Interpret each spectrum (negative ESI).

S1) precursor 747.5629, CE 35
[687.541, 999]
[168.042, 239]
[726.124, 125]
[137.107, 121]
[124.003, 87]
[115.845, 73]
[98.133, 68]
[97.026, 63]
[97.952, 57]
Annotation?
Lipid: SM 34:1;O2 (C39H79N2O6P, [M+HCOO]-). Eluted at 399 s.
Annotated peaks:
  137.107 C8H13N2-
  168.042 C4H11NO4P-
  687.541 C38H76N2O6P- loss of C2H4O2

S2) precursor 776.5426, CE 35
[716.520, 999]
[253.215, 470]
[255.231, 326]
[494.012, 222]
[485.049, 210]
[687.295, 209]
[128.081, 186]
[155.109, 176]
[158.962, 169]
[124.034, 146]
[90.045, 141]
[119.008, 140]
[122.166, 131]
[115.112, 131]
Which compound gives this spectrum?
Head-group and chain ions give phosphatidylcholine: PC 16:0_16:1, C40H78NO8P, [M+HCOO]-. Eluted at 393 s.
Annotated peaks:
  115.112 C7H15O-
  253.215 C16H29O2-
  255.231 C16H31O2-
  716.520 C39H75NO8P- loss of C2H4O2

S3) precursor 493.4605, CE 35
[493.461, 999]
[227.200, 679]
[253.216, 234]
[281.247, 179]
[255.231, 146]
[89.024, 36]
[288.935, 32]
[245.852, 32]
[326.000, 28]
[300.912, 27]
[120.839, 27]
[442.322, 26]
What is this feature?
Ion formula probably C32H61O3-. Eluted at 376 s.
Chance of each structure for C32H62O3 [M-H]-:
  [(Z,12R)-12-hydroxyoctadec-9-enyl] tetradecanoate, CCCCCCCCCCCCCC(=O)OCCCCCCCCC=CCC(O)CCCCCC 0.42
  14-hydroxytetradecyl (Z)-octadec-9-enoate, CCCCCCCCC=CCCCCCCCC(=O)OCCCCCCCCCCCCCCO 0.04
  none of these 0.54
Annotated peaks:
  89.024 C3H5O3-
  227.200 C14H27O2-
  253.216 C16H29O2-
  255.231 C16H31O2-
  281.247 C18H33O2-
  493.461 C32H61O3- precursor

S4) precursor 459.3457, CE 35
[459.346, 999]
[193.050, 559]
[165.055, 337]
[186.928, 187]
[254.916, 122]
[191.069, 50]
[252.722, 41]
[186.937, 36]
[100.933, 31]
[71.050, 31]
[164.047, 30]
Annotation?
C29H47O4-; most likely C29H48O4 as [M-H]-. No structure assigned. Eluted at 383 s.
Annotated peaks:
  71.050 C4H7O-
  165.055 C9H9O3-
  191.069 C11H11O3-
  193.050 C10H9O4-
  459.346 C29H47O4- precursor

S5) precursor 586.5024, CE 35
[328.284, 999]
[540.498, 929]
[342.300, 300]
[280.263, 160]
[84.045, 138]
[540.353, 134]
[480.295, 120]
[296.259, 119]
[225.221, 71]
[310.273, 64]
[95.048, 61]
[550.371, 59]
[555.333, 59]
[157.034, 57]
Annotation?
Ion formula C34H68NO6-; adduct and structure open. Eluted at 388 s.
Annotated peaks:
  84.045 C4H6NO-
  225.221 C15H29O-
  280.263 C18H34NO-
  296.259 C18H34NO2-
  310.273 C19H36NO2-
  328.284 C19H38NO3-
  342.300 C20H40NO3-
  540.498 C33H66NO4- loss of CH2O2

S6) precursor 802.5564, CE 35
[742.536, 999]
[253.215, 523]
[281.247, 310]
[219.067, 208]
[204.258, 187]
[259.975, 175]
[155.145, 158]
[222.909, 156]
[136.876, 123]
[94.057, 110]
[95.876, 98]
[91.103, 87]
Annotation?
Head-group and chain ions give phosphatidylcholine: PC 16:1_18:1, C42H80NO8P, [M+HCOO]-. Eluted at 399 s.
Annotated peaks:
  219.067 C12H11O4-
  253.215 C16H29O2-
  281.247 C18H33O2-
  742.536 C41H77NO8P- loss of C2H4O2

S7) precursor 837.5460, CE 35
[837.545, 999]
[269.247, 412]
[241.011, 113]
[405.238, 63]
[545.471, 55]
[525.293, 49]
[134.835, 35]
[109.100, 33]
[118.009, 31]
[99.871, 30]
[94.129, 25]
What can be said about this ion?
Head-group and chain ions give phosphatidylinositol: PI 17:0_17:0, C43H83O13P, [M-H]-. Eluted at 378 s.
Annotated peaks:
  241.011 C6H10O8P-
  269.247 C17H33O2-
  545.471 C32H66O4P-
  837.545 C43H82O13P- precursor

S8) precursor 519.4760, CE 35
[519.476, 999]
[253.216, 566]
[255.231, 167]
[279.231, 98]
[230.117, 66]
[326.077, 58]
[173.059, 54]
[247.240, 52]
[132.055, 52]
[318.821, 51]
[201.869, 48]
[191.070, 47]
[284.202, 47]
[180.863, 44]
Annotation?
C34H63O3-; most likely C34H64O3 as [M-H]-. No structure assigned. Eluted at 398 s.
Chance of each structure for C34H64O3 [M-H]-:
  [(Z,12R)-12-hydroxyoctadec-9-enyl] (Z)-hexadec-9-enoate, CCCCCCC=CCCCCCCCC(=O)OCCCCCCCCC=CCC(O)CCCCCC 0.20
  [(Z)-hexadec-9-enoyl] octadecanoate, CCCCCCC=CCCCCCCCC(=O)OC(=O)CCCCCCCCCCCCCCCCC 0.12
  16-hydroxyhexadecyl (9Z,12Z)-octadeca-9,12-dienoate, CCCCCC=CCC=CCCCCCCCC(=O)OCCCCCCCCCCCCCCCCO 0.06
  none of these 0.62
Annotated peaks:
  247.240 C18H31-
  253.216 C16H29O2-
  255.231 C16H31O2-
  279.231 C18H31O2-
  519.476 C34H63O3- precursor

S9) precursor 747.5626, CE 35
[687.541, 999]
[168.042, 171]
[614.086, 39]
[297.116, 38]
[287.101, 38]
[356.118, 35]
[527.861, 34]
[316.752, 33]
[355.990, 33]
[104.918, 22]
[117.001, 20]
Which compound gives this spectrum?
Fragments are those of a sphingomyelin. Mass fits SM 34:1;O2, C39H79N2O6P, as [M+HCOO]-. Eluted at 395 s.
Annotated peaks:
  168.042 C4H11NO4P-
  687.541 C38H76N2O6P- loss of C2H4O2

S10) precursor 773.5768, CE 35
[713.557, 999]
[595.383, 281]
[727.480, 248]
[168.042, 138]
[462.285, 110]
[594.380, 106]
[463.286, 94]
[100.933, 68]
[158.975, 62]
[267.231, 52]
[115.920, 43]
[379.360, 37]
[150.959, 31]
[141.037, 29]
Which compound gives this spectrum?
[M+HCOO]- of SM 36:2;O2, C41H81N2O6P. Eluted at 396 s.
Annotated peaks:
  168.042 C4H11NO4P-
  267.231 C17H31O2-
  463.286 C23H44O7P-
  713.557 C40H78N2O6P- loss of C2H4O2

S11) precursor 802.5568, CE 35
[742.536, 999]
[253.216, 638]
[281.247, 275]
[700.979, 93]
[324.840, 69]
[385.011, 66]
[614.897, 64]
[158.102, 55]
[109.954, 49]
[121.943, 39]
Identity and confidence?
Level 3: PC 16:1_18:1 | C42H80NO8P | [M+HCOO]-. Eluted at 394 s.
Annotated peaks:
  253.216 C16H29O2-
  281.247 C18H33O2-
  742.536 C41H77NO8P- loss of C2H4O2

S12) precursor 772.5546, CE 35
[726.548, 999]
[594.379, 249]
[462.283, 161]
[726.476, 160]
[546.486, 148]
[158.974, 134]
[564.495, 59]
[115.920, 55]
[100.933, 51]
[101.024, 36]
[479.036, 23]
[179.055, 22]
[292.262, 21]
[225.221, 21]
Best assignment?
Ion formula C42H78NO11-; adduct and structure open. Class: Sphingolipids. Eluted at 383 s.
Annotated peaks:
  546.486 C35H64NO3-
  564.495 C35H66NO4-
  594.379 C29H56NO11-
  726.548 C41H76NO9- loss of CH2O2

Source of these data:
Species: Homo sapiens
MS platform: Obitrap ID-X Tribrid
Run details: method: HILIC, negative ESI, metabolomics; material: tibial bone; clinical group: deceased body donor; decomposition stage: Skeletonised; time: 219 days post-mortem
Dataset: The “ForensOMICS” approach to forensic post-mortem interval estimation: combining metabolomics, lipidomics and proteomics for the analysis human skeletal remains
